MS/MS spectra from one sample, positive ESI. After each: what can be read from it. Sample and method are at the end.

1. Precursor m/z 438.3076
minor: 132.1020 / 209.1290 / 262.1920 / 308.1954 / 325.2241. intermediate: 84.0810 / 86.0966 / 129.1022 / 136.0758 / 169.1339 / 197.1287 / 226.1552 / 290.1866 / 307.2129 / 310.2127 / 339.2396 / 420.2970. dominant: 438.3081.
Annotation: The ion is C22H40N5O4+. (p = 0.96). Eluted at 4.4 min.
Peak formulas, by exact mass: 438.3081 C22H40N5O4+ (precursor); 420.2970 C22H38N5O3+ loss of H2O; 339.2396 C17H31N4O3+ loss of C5H9NO; 325.2241 C16H29N4O3+ loss of C6H11NO; 310.2127 C16H28N3O3+ loss of C6H12N2O; 307.2129 C16H27N4O2+ loss of C6H13NO2; 290.1866 C16H24N3O2+ loss of C6H16N2O2; 262.1920 C15H24N3O+ loss of C7H16N2O3; 226.1552 C11H20N3O2+; 209.1290 C11H17N2O2+; 197.1287 C10H17N2O2+; 169.1339 C9H17N2O+; 136.0758 C8H10NO+; 132.1020 C6H14NO2+; 129.1022 C6H13N2O+; 86.0966 C5H12N+; 84.0810 C5H10N+

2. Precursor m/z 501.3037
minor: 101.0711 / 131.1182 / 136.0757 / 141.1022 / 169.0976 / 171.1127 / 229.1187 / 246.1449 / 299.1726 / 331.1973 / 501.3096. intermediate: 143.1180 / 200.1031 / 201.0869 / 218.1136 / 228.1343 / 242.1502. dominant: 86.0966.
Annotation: Likely formula C22H40N6O7 ([M+H]+, ion C22H41N6O7+). (p = 0.95). Eluted at 4.4 min.
Peak formulas, by exact mass: 501.3096 C22H41N6O7+ (precursor); 331.1973 C14H27N4O5+ loss of C8H14N2O2; 299.1726 C13H23N4O4+; 246.1449 C10H20N3O4+; 242.1502 C11H20N3O3+; 228.1343 C10H18N3O3+; 218.1136 C8H16N3O4+; 201.0869 C8H13N2O4+; 200.1031 C8H14N3O3+; 171.1127 C8H15N2O2+; 169.0976 C8H13N2O2+; 143.1180 C7H15N2O+; 141.1022 C7H13N2O+; 136.0757 C8H10NO+; 131.1182 C6H15N2O+; 101.0711 C4H9N2O+; 86.0966 C5H12N+

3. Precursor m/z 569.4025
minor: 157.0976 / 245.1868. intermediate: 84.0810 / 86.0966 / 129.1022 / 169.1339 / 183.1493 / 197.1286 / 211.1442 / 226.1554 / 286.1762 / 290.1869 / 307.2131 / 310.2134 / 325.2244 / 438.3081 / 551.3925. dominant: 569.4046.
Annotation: Likely formula C28H52N6O6 ([M+H]+, ion C28H53N6O6+). (p = 0.96). Eluted at 4.4 min.
Peak formulas, by exact mass: 569.4046 C28H53N6O6+ (precursor); 551.3925 C28H51N6O5+ loss of H2O; 438.3081 C22H40N5O4+ loss of C6H13NO2; 325.2244 C16H29N4O3+; 310.2134 C16H28N3O3+; 290.1869 C16H24N3O2+; 286.1762 C13H24N3O4+; 245.1868 C12H25N2O3+; 226.1554 C11H20N3O2+; 211.1442 C11H19N2O2+; 197.1286 C10H17N2O2+; 183.1493 C10H19N2O+; 169.1339 C9H17N2O+; 157.0976 C7H13N2O2+; 129.1022 C6H13N2O+; 86.0966 C5H12N+; 84.0810 C5H10N+

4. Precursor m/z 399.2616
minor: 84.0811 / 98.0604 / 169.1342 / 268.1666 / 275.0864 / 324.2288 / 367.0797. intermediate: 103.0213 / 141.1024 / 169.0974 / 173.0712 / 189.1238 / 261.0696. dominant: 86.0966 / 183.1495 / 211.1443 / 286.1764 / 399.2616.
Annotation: Likely formula C19H34N4O5 ([M+H]+, ion C19H35N4O5+). (p = 0.97). Eluted at 4.4 min.
Peak formulas, by exact mass: 399.2616 C19H35N4O5+ (precursor); 324.2288 C17H30N3O3+ loss of C2H5NO2; 286.1764 C13H24N3O4+ loss of C6H11NO; 268.1666 C13H22N3O3+ loss of C6H13NO2; 211.1443 C11H19N2O2+ loss of C8H16N2O3; 189.1238 C8H17N2O3+; 183.1495 C10H19N2O+; 173.0712 C10H9N2O+; 169.1342 C9H17N2O+; 169.0974 C8H13N2O2+; 141.1024 C7H13N2O+; 98.0604 C5H8NO+; 86.0966 C5H12N+; 84.0811 C5H10N+

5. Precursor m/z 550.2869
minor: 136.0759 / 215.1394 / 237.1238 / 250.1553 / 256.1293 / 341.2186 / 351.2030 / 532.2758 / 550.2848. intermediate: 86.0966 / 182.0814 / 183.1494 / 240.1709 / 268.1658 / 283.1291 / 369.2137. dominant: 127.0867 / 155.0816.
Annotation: Likely formula C26H39N5O8 ([M+H]+, ion C26H40N5O8+). (p = 1.00). Eluted at 4.4 min.
Peak formulas, by exact mass: 550.2848 C26H40N5O8+ (precursor); 369.2137 C17H29N4O5+ loss of C9H11NO3; 283.1291 C13H19N2O5+; 268.1658 C13H22N3O3+; 250.1553 C13H20N3O2+; 240.1709 C12H22N3O2+; 215.1394 C10H19N2O3+; 183.1494 C10H19N2O+; 182.0814 C9H12NO3+; 155.0816 C7H11N2O2+; 127.0867 C6H11N2O+; 86.0966 C5H12N+

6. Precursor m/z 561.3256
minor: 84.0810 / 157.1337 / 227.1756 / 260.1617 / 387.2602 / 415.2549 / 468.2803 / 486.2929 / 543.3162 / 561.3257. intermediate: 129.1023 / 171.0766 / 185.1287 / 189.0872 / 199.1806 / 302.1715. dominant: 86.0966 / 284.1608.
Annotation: Likely formula C24H44N6O9 ([M+H]+, ion C24H45N6O9+). Likely class: Carboxylic acids and derivatives. (p = 0.99). Eluted at 4.4 min.
Peak formulas, by exact mass: 561.3257 C24H45N6O9+ (precursor); 543.3162 C24H43N6O8+ loss of H2O; 486.2929 C22H40N5O7+ loss of C2H5NO2; 468.2803 C22H38N5O6+ loss of C2H7NO3; 415.2549 C19H35N4O6+ loss of C5H10N2O3; 387.2602 C18H35N4O5+ loss of C6H10N2O4; 302.1715 C13H24N3O5+; 284.1608 C13H22N3O4+; 260.1617 C11H22N3O4+; 227.1756 C12H23N2O2+; 199.1806 C11H23N2O+; 189.0872 C7H13N2O4+; 185.1287 C9H17N2O2+; 171.0766 C7H11N2O3+; 157.1337 C8H17N2O+; 129.1023 C6H13N2O+; 86.0966 C5H12N+; 84.0810 C5H10N+

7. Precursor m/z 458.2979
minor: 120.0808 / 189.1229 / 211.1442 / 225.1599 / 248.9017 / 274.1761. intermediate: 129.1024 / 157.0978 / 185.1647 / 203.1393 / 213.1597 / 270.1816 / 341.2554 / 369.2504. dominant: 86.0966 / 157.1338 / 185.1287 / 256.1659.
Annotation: Likely formula C21H39N5O6 ([M+H]+, ion C21H40N5O6+). (p = 1.00). Eluted at 4.5 min.
Peak formulas, by exact mass: 369.2504 C18H33N4O4+ loss of C3H7NO2; 341.2554 C17H33N4O3+ loss of C4H7NO3; 274.1761 C12H24N3O4+ loss of C9H16N2O2; 270.1816 C13H24N3O3+ loss of C8H16N2O3; 256.1659 C12H22N3O3+; 225.1599 C12H21N2O2+; 213.1597 C11H21N2O2+; 211.1442 C11H19N2O2+; 203.1393 C9H19N2O3+; 189.1229 C8H17N2O3+; 185.1647 C10H21N2O+; 185.1287 C9H17N2O2+; 157.1338 C8H17N2O+; 157.0978 C7H13N2O2+; 129.1024 C6H13N2O+; 86.0966 C5H12N+

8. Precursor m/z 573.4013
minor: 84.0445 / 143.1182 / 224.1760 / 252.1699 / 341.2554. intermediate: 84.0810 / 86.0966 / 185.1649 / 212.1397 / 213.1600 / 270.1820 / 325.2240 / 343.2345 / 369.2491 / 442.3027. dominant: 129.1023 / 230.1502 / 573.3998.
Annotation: Likely formula C27H52N6O7 ([M+H]+, ion C27H53N6O7+). (p = 0.92). Eluted at 4.5 min.
Peak formulas, by exact mass: 573.3998 C27H53N6O7+ (precursor); 442.3027 C21H40N5O5+ loss of C6H13NO2; 369.2491 C18H33N4O4+; 343.2345 C16H31N4O4+; 341.2554 C17H33N4O3+; 270.1820 C13H24N3O3+; 230.1502 C10H20N3O3+; 224.1760 C12H22N3O+; 213.1600 C11H21N2O2+; 212.1397 C10H18N3O2+; 185.1649 C10H21N2O+; 143.1182 C7H15N2O+; 129.1023 C6H13N2O+; 86.0966 C5H12N+; 84.0810 C5H10N+; 84.0445 C4H6NO+

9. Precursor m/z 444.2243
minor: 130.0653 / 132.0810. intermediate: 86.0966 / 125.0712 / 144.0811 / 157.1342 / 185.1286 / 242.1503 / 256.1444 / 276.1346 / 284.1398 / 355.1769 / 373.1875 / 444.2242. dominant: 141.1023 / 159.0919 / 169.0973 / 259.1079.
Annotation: Likely formula C22H29N5O5 ([M+H]+, ion C22H30N5O5+). Likely class: Polypeptides. (p = 0.99). Eluted at 4.5 min.
Structure candidates for C22H29N5O5 [M+H]+, most likely first: CC(N)C(=O)N1CCCC1C(=O)NC(Cc1c[nH]c2ccccc12)C(=O)NC(C)C(=O)O (in silico): 0.21; none of these: 0.79
Peak formulas, by exact mass: 444.2242 C22H30N5O5+ (precursor); 373.1875 C19H25N4O4+ loss of C3H5NO; 355.1769 C19H23N4O3+ loss of C3H7NO2; 284.1398 C16H18N3O2+ loss of C6H12N2O3; 276.1346 C14H18N3O3+ loss of C8H12N2O2; 259.1079 C14H15N2O3+ loss of C8H15N3O2; 256.1444 C15H18N3O+ loss of C7H12N2O4; 242.1503 C11H20N3O3+; 185.1286 C9H17N2O2+; 169.0973 C8H13N2O2+; 159.0919 C10H11N2+; 157.1342 C8H17N2O+; 144.0811 C10H10N+; 141.1023 C7H13N2O+; 132.0810 C9H10N+; 130.0653 C9H8N+; 125.0712 C6H9N2O+; 86.0966 C5H12N+

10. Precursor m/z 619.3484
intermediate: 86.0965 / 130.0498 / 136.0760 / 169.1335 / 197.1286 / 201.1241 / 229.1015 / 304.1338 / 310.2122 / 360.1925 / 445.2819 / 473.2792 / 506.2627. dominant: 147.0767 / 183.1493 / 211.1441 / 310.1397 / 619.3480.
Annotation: Likely formula C30H46N6O8 ([M+H]+, ion C30H47N6O8+). (p = 0.96). Eluted at 4.5 min.
Peak formulas, by exact mass: 619.3480 C30H47N6O8+ (precursor); 506.2627 C24H36N5O7+ loss of C6H11NO; 360.1925 C19H26N3O4+; 310.2122 C16H28N3O3+; 310.1397 C14H20N3O5+; 304.1338 C20H18NO2+; 229.1015 C18H13+; 211.1441 C11H19N2O2+; 201.1241 C9H17N2O3+; 197.1286 C10H17N2O2+; 183.1493 C10H19N2O+; 169.1335 C9H17N2O+; 147.0767 C5H11N2O3+; 136.0760 C8H10NO+; 130.0498 C5H8NO3+; 86.0965 C5H12N+

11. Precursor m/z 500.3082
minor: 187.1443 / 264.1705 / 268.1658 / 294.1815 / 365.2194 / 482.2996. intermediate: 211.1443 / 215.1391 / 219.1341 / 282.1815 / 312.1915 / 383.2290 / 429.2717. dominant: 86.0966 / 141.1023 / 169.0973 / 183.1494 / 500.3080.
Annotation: Likely formula C23H41N5O7 ([M+H]+, ion C23H42N5O7+). (p = 0.99). Eluted at 4.5 min.
Peak formulas, by exact mass: 500.3080 C23H42N5O7+ (precursor); 482.2996 C23H40N5O6+ loss of H2O; 429.2717 C20H37N4O6+ loss of C3H5NO; 383.2290 C18H31N4O5+ loss of C5H11NO2; 365.2194 C18H29N4O4+ loss of C5H13NO3; 312.1915 C15H26N3O4+ loss of C8H16N2O3; 294.1815 C15H24N3O3+; 282.1815 C14H24N3O3+; 268.1658 C13H22N3O3+; 264.1705 C14H22N3O2+; 219.1341 C9H19N2O4+; 215.1391 C10H19N2O3+; 211.1443 C11H19N2O2+; 187.1443 C9H19N2O2+; 183.1494 C10H19N2O+; 169.0973 C8H13N2O2+; 141.1023 C7H13N2O+; 86.0966 C5H12N+

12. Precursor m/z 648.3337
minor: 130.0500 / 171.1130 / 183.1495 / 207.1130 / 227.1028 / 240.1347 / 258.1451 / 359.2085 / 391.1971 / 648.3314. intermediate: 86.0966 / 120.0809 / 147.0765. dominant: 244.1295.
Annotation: The ion is C30H46N7O9+. Likely class: Polypeptides. (p = 0.97). Eluted at 4.5 min.
Peak formulas, by exact mass: 648.3314 C30H46N7O9+ (precursor); 258.1451 C11H20N3O4+; 244.1295 C10H18N3O4+; 240.1347 C11H18N3O3+; 227.1028 C10H15N2O4+; 171.1130 C8H15N2O2+; 147.0765 C5H11N2O3+; 130.0500 C5H8NO3+; 120.0809 C8H10N+; 86.0966 C5H12N+

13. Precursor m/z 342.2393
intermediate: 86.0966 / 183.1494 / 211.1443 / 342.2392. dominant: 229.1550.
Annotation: Level 2: diprotin A | C17H31N3O4 | [M+H]+ | CC(CC)C(NC(=O)C1CCCN1C(=O)C(N)C(C)CC)C(=O)O Isomers are not excluded. Eluted at 4.5 min.
Peak formulas, by exact mass: 342.2392 C17H32N3O4+ (precursor); 229.1550 C11H21N2O3+ loss of C6H11NO; 211.1443 C11H19N2O2+ loss of C6H13NO2; 183.1494 C10H19N2O+ loss of C7H13NO3; 86.0966 C5H12N+

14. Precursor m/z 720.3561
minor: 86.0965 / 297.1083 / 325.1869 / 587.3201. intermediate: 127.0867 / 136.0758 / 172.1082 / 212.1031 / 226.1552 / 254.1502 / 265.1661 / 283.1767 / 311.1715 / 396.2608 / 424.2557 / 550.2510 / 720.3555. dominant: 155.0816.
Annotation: Likely formula C33H49N7O11 ([M+H]+, ion C33H50N7O11+). (p = 0.93). Eluted at 4.6 min.
Peak formulas, by exact mass: 720.3555 C33H50N7O11+ (precursor); 550.2510 C25H36N5O9+ loss of C8H14N2O2; 254.1502 C12H20N3O3+; 226.1552 C11H20N3O2+; 212.1031 C9H14N3O3+; 172.1082 C7H14N3O2+; 155.0816 C7H11N2O2+; 136.0758 C8H10NO+; 127.0867 C6H11N2O+; 86.0965 C5H12N+

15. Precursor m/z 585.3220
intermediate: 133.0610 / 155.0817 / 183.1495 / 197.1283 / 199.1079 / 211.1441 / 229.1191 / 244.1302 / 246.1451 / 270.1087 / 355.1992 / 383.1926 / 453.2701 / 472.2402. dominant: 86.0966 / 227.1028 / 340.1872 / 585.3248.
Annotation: Likely formula C26H44N6O9 ([M+H]+, ion C26H45N6O9+). (p = 1.00). Eluted at 4.6 min.
Peak formulas, by exact mass: 585.3248 C26H45N6O9+ (precursor); 472.2402 C20H34N5O8+ loss of C6H11NO; 453.2701 C22H37N4O6+ loss of C4H8N2O3; 383.1926 C17H27N4O6+; 355.1992 C16H27N4O5+; 340.1872 C16H26N3O5+; 270.1087 C11H16N3O5+; 246.1451 C10H20N3O4+; 244.1302 C10H18N3O4+; 227.1028 C10H15N2O4+; 211.1441 C11H19N2O2+; 199.1079 C9H15N2O3+; 197.1283 C10H17N2O2+; 183.1495 C10H19N2O+; 155.0817 C7H11N2O2+; 133.0610 C4H9N2O3+; 86.0966 C5H12N+

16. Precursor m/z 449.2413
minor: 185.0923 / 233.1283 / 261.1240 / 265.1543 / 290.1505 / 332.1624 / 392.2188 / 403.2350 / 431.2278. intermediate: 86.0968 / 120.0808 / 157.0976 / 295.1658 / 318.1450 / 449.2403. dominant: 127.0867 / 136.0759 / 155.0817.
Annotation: Likely formula C22H32N4O6 ([M+H]+, ion C22H33N4O6+). (p = 0.98). Eluted at 4.6 min.
Structure candidates for C22H32N4O6 [M+H]+, most likely first: CCC(C)C(NC(=O)C(Cc1ccc(O)cc1)NC(=O)C1CCCN1C(=O)CN)C(=O)O (in silico): 0.09; CC(C)CC(NC(=O)C(Cc1ccc(O)cc1)NC(=O)C1CCCN1C(=O)CN)C(=O)O (in silico): 0.06; none of these: 0.85
Peak formulas, by exact mass: 449.2403 C22H33N4O6+ (precursor); 431.2278 C22H31N4O5+ loss of H2O; 403.2350 C21H31N4O4+ loss of CH2O2; 318.1450 C16H20N3O4+ loss of C6H13NO2; 295.1658 C15H23N2O4+ loss of C7H10N2O2; 290.1505 C15H20N3O3+ loss of C7H13NO3; 265.1543 C14H21N2O3+ loss of C8H12N2O3; 233.1283 C13H17N2O2+; 185.0923 C8H13N2O3+; 157.0976 C7H13N2O2+; 155.0817 C7H11N2O2+; 136.0759 C8H10NO+; 127.0867 C6H11N2O+; 120.0808 C8H10N+; 86.0968 C5H12N+

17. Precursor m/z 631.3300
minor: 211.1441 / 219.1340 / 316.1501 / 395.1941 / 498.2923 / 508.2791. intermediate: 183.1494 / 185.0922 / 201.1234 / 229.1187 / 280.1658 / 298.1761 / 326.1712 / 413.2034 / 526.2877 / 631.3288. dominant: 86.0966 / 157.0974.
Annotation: Likely formula C27H46N6O11 ([M+H]+, ion C27H47N6O11+). (p = 1.00). Eluted at 4.6 min.
Peak formulas, by exact mass: 631.3288 C27H47N6O11+ (precursor); 526.2877 C24H40N5O8+ loss of C3H7NO3; 508.2791 C24H38N5O7+ loss of C3H9NO4; 395.1941 C18H27N4O6+; 326.1712 C15H24N3O5+; 298.1761 C14H24N3O4+; 280.1658 C14H22N3O3+; 211.1441 C11H19N2O2+; 201.1234 C9H17N2O3+; 185.0922 C8H13N2O3+; 183.1494 C10H19N2O+; 157.0974 C7H13N2O2+; 86.0966 C5H12N+

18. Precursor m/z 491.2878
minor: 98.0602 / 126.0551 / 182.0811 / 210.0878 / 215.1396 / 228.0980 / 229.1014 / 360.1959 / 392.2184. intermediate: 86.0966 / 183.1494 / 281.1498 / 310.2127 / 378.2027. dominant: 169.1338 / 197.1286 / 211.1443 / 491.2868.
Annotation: Likely formula C25H38N4O6 ([M+H]+, ion C25H39N4O6+). (p = 0.99). Eluted at 4.6 min.
Structure candidates for C25H38N4O6 [M+H]+, most likely first: CC(C)CC(N)C(=O)N1CCCC1C(=O)NC(C(=O)NC(Cc1ccc(O)cc1)C(=O)O)C(C)C (in silico): 0.06; CCC(C)C(N)C(=O)N1CCCC1C(=O)NC(C(=O)NC(Cc1ccc(O)cc1)C(=O)O)C(C)C (in silico): 0.06; none of these: 0.88
Peak formulas, by exact mass: 491.2868 C25H39N4O6+ (precursor); 392.2184 C20H30N3O5+ loss of C5H9NO; 378.2027 C19H28N3O5+ loss of C6H11NO; 310.2127 C16H28N3O3+ loss of C9H11NO3; 281.1498 C14H21N2O4+; 229.1014 C18H13+; 228.0980 C9H14N3O4+; 215.1396 C10H19N2O3+; 211.1443 C11H19N2O2+; 210.0878 C9H12N3O3+; 197.1286 C10H17N2O2+; 183.1494 C10H19N2O+; 182.0811 C9H12NO3+; 169.1338 C9H17N2O+; 126.0551 C6H8NO2+; 98.0602 C5H8NO+; 86.0966 C5H12N+

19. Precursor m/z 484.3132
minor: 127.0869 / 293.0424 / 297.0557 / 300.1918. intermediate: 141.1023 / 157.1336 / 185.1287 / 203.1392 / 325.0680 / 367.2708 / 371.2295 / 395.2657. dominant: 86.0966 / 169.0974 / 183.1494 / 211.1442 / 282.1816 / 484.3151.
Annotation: Likely formula C23H41N5O6 ([M+H]+, ion C23H42N5O6+). Likely class: Polypeptides. (p = 0.95). Eluted at 4.6 min.
Structure candidates for C23H41N5O6 [M+H]+, most likely first: CCC(C)C(N)C(=O)N1CCCC1C(=O)NC(C)C(=O)NC(C(=O)NC(C)C(=O)O)C(C)CC (in silico): 0.09; CCC(C)C(NC(=O)C(C)NC(=O)C1CCCN1C(=O)C(N)CC(C)C)C(=O)NC(C)C(=O)O (in silico): 0.03; none of these: 0.88
Peak formulas, by exact mass: 484.3151 C23H42N5O6+ (precursor); 395.2657 C20H35N4O4+ loss of C3H7NO2; 371.2295 C17H31N4O5+ loss of C6H11NO; 367.2708 C19H35N4O3+ loss of C4H7NO3; 300.1918 C14H26N3O4+ loss of C9H16N2O2; 282.1816 C14H24N3O3+; 211.1442 C11H19N2O2+; 203.1392 C9H19N2O3+; 185.1287 C9H17N2O2+; 183.1494 C10H19N2O+; 169.0974 C8H13N2O2+; 157.1336 C8H17N2O+; 141.1023 C7H13N2O+; 127.0869 C6H11N2O+; 86.0966 C5H12N+

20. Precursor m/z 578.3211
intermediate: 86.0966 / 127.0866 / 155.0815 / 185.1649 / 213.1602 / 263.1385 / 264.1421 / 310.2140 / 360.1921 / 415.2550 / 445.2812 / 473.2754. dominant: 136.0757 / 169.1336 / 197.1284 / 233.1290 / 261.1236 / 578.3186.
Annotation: Likely formula C28H43N5O8 ([M+H]+, ion C28H44N5O8+). (p = 0.98). Eluted at 4.6 min.
Peak formulas, by exact mass: 578.3186 C28H44N5O8+ (precursor); 473.2754 C25H37N4O5+ loss of C3H7NO3; 415.2550 C19H35N4O6+ loss of C9H9NO2; 360.1921 C19H26N3O4+; 310.2140 C16H28N3O3+; 263.1385 C14H19N2O3+; 261.1236 C14H17N2O3+; 233.1290 C13H17N2O2+; 213.1602 C11H21N2O2+; 197.1284 C10H17N2O2+; 185.1649 C10H21N2O+; 169.1336 C9H17N2O+; 155.0815 C7H11N2O2+; 136.0757 C8H10NO+; 127.0866 C6H11N2O+; 86.0966 C5H12N+

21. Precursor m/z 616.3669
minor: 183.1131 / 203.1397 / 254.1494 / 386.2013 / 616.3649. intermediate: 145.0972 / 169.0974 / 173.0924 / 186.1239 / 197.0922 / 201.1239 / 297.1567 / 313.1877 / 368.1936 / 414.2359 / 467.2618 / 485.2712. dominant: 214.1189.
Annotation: Likely formula C27H49N7O9 ([M+H]+, ion C27H50N7O9+). (p = 0.99). Eluted at 4.7 min.
Peak formulas, by exact mass: 616.3649 C27H50N7O9+ (precursor); 485.2712 C21H37N6O7+ loss of C6H13NO2; 467.2618 C21H35N6O6+ loss of C6H15NO3; 414.2359 C18H32N5O6+; 297.1567 C13H21N4O4+; 254.1494 C12H20N3O3+; 214.1189 C9H16N3O3+; 203.1397 C9H19N2O3+; 201.1239 C9H17N2O3+; 197.0922 C9H13N2O3+; 186.1239 C8H16N3O2+; 183.1131 C9H15N2O2+; 173.0924 C7H13N2O3+; 169.0974 C8H13N2O2+; 145.0972 C6H13N2O2+

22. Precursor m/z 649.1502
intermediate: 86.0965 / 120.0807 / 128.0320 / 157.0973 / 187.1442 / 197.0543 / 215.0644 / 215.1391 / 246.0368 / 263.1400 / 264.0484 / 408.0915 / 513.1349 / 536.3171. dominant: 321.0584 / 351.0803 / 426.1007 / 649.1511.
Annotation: Likely formula C26H30N2O16 ([M+Na]+, ion C26H30N2NaO16+). (p = 0.93). Eluted at 4.7 min.
Structure candidates for C26H30N2O16 [M+Na]+, most likely first: O=C(NC(COC(=O)C(CO)NC(=O)c1cc(C2OC(CO)C(O)C(O)C2O)cc(O)c1O)C(=O)O)c1cccc(O)c1O: 0.10; O=C(NC(COC(=O)C(CO)NC(=O)c1cccc(O)c1O)C(=O)O)c1cc(C2OC(CO)C(O)C(O)C2O)cc(O)c1O: 0.07; none of these: 0.83
Peak formulas, by exact mass: 649.1511 C26H30N2NaO16+ (precursor); 426.1007 C16H21NNaO11+; 264.0484 C10H11NNaO6+; 246.0368 C10H9NNaO5+; 215.1391 C10H19N2O3+; 215.0644 C6H12N2NaO5+; 197.0543 C6H10N2NaO4+; 187.1442 C9H19N2O2+; 157.0973 C7H13N2O2+; 128.0320 C3H7NNaO3+; 120.0807 C8H10N+; 86.0965 C5H12N+

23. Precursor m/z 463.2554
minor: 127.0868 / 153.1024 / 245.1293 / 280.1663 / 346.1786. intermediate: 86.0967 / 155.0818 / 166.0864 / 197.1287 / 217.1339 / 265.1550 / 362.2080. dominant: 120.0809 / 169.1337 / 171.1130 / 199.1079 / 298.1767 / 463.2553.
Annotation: Likely formula C23H34N4O6 ([M+H]+, ion C23H35N4O6+). (p = 1.00). Eluted at 4.7 min.
Structure candidates for C23H34N4O6 [M+H]+, most likely first: CC(C)C(NC(=O)C1CCCN1C(=O)C(N)C(C)O)C(=O)NC(Cc1ccccc1)C(=O)O (in silico): 0.06; CC(C)C(NC(=O)C(Cc1ccccc1)NC(=O)C1CCCN1C(=O)C(N)C(C)O)C(=O)O (in silico): 0.05; none of these: 0.89
Peak formulas, by exact mass: 463.2553 C23H35N4O6+ (precursor); 362.2080 C19H28N3O4+ loss of C4H7NO2; 298.1767 C14H24N3O4+ loss of C9H11NO2; 280.1663 C14H22N3O3+ loss of C9H13NO3; 265.1550 C14H21N2O3+ loss of C9H14N2O3; 245.1293 C14H17N2O2+; 217.1339 C13H17N2O+; 199.1079 C9H15N2O3+; 197.1287 C10H17N2O2+; 171.1130 C8H15N2O2+; 169.1337 C9H17N2O+; 166.0864 C9H12NO2+; 155.0818 C7H11N2O2+; 153.1024 C8H13N2O+; 127.0868 C6H11N2O+; 120.0809 C8H10N+; 86.0967 C5H12N+

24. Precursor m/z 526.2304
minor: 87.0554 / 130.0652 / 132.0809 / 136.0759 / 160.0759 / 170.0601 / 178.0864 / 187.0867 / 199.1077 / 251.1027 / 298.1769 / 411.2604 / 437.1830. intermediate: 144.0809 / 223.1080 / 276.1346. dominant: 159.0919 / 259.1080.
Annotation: Likely formula C26H31N5O7 ([M+H]+, ion C26H32N5O7+). (p = 1.00). Eluted at 4.7 min.
Structure candidates for C26H31N5O7 [M+H]+, most likely first: CC(NC(=O)C(Cc1c[nH]c2ccccc12)NC(=O)C(Cc1ccc(O)cc1)NC(=O)C(N)CO)C(=O)O (in silico): 0.21; none of these: 0.79
Peak formulas, by exact mass: 298.1769 C14H24N3O4+; 276.1346 C14H18N3O3+; 259.1080 C14H15N2O3+; 251.1027 C12H15N2O4+; 223.1080 C11H15N2O3+; 178.0864 C10H12NO2+; 170.0601 C11H8NO+; 159.0919 C10H11N2+; 144.0809 C10H10N+; 136.0759 C8H10NO+; 132.0809 C9H10N+; 130.0652 C9H8N+

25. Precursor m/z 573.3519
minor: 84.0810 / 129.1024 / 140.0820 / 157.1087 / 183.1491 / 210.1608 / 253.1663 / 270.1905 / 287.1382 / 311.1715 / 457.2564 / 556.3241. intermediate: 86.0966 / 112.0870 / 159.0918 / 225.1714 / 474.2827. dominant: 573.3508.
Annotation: Likely formula C28H44N8O5 ([M+H]+, ion C28H45N8O5+). Likely class: Polypeptides. (p = 0.98). Eluted at 4.7 min.
Peak formulas, by exact mass: 573.3508 C28H45N8O5+ (precursor); 556.3241 C28H42N7O5+ loss of NH3; 474.2827 C23H36N7O4+ loss of C5H9NO; 457.2564 C23H33N6O4+ loss of C5H12N2O; 253.1663 C12H21N4O2+; 225.1714 C11H21N4O+; 210.1608 C11H20N3O+; 183.1491 C10H19N2O+; 159.0918 C10H11N2+; 157.1087 C6H13N4O+; 140.0820 C6H10N3O+; 129.1024 C6H13N2O+; 112.0870 C5H10N3+; 86.0966 C5H12N+; 84.0810 C5H10N+

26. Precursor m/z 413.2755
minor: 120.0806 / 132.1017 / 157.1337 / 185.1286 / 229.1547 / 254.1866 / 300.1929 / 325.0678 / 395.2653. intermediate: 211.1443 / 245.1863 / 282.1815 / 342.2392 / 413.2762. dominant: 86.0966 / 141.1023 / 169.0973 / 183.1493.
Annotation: Likely formula C20H36N4O5 ([M+H]+, ion C20H37N4O5+). (p = 0.99). Eluted at 4.7 min.
Peak formulas, by exact mass: 413.2762 C20H37N4O5+ (precursor); 342.2392 C17H32N3O4+ loss of C3H5NO; 300.1929 C14H26N3O4+ loss of C6H11NO; 282.1815 C14H24N3O3+ loss of C6H13NO2; 245.1863 C12H25N2O3+ loss of C8H12N2O2; 229.1547 C11H21N2O3+ loss of C9H16N2O2; 211.1443 C11H19N2O2+; 183.1493 C10H19N2O+; 169.0973 C8H13N2O2+; 141.1023 C7H13N2O+; 132.1017 C6H14NO2+; 120.0806 C8H10N+; 86.0966 C5H12N+

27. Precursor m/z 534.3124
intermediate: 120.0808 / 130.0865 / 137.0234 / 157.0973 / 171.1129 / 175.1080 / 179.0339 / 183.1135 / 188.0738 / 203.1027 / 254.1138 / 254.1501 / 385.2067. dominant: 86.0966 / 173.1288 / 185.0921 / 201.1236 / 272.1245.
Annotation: Likely formula C23H43N5O9 ([M+H]+, ion C23H44N5O9+). (p = 0.98). Eluted at 4.7 min.
Peak formulas, by exact mass: 272.1245 C11H18N3O5+; 254.1501 C12H20N3O3+; 254.1138 C11H16N3O4+; 203.1027 C8H15N2O4+; 201.1236 C9H17N2O3+; 185.0921 C8H13N2O3+; 183.1135 C9H15N2O2+; 179.0339 C9H7O4+; 175.1080 C7H15N2O3+; 173.1288 C8H17N2O2+; 171.1129 C8H15N2O2+; 157.0973 C7H13N2O2+; 137.0234 C7H5O3+; 130.0865 C6H12NO2+; 120.0808 C8H10N+; 86.0966 C5H12N+

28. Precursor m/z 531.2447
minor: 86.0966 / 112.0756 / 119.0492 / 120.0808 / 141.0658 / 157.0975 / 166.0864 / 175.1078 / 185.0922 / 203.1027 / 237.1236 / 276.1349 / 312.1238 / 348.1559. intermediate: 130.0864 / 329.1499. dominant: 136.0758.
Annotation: Likely formula C26H34N4O8 ([M+H]+, ion C26H35N4O8+). (p = 0.97). Eluted at 4.8 min.
Structure candidates for C26H34N4O8 [M+H]+, most likely first: CC(O)C(N)C(=O)NC(C(=O)NC(Cc1ccc(O)cc1)C(=O)NC(Cc1ccccc1)C(=O)O)C(C)O (in silico): 0.19; none of these: 0.81
Peak formulas, by exact mass: 348.1559 C17H22N3O5+ loss of C9H13NO3; 329.1499 C18H21N2O4+; 237.1236 C12H17N2O3+; 203.1027 C8H15N2O4+; 185.0922 C8H13N2O3+; 175.1078 C7H15N2O3+; 157.0975 C7H13N2O2+; 136.0758 C8H10NO+; 130.0864 C6H12NO2+; 86.0966 C5H12N+

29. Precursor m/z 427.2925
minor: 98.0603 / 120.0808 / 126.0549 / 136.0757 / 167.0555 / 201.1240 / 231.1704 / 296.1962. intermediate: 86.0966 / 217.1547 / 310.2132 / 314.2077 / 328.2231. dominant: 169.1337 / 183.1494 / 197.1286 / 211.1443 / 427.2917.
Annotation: Likely formula C21H38N4O5 ([M+H]+, ion C21H39N4O5+). (p = 1.00). Eluted at 4.8 min.
Structure candidates for C21H38N4O5 [M+H]+, most likely first: CCC(C)C(N)C(=O)N1CCCC1C(=O)NC(C(=O)NC(C(=O)O)C(C)C)C(C)C (in silico): 0.08; CC(C)CC(N)C(=O)N1CCCC1C(=O)NC(C(=O)NC(C(=O)O)C(C)C)C(C)C (in silico): 0.07; none of these: 0.85
Peak formulas, by exact mass: 427.2917 C21H39N4O5+ (precursor); 328.2231 C16H30N3O4+ loss of C5H9NO; 314.2077 C15H28N3O4+ loss of C6H11NO; 310.2132 C16H28N3O3+ loss of C5H11NO2; 296.1962 C15H26N3O3+ loss of C6H13NO2; 231.1704 C11H23N2O3+ loss of C10H16N2O2; 217.1547 C10H21N2O3+; 211.1443 C11H19N2O2+; 201.1240 C9H17N2O3+; 197.1286 C10H17N2O2+; 183.1494 C10H19N2O+; 169.1337 C9H17N2O+; 126.0549 C6H8NO2+; 120.0808 C8H10N+; 98.0603 C5H8NO+; 86.0966 C5H12N+

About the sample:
Species: Escherichia coli
Mass spectrometer: Q Exactive
Study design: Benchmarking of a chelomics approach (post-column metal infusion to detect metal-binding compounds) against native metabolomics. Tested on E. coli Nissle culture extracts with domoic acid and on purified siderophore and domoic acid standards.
Sample: treatment: domoic acid; material: culture extract; strain: Nissle; method: chelomics
Title: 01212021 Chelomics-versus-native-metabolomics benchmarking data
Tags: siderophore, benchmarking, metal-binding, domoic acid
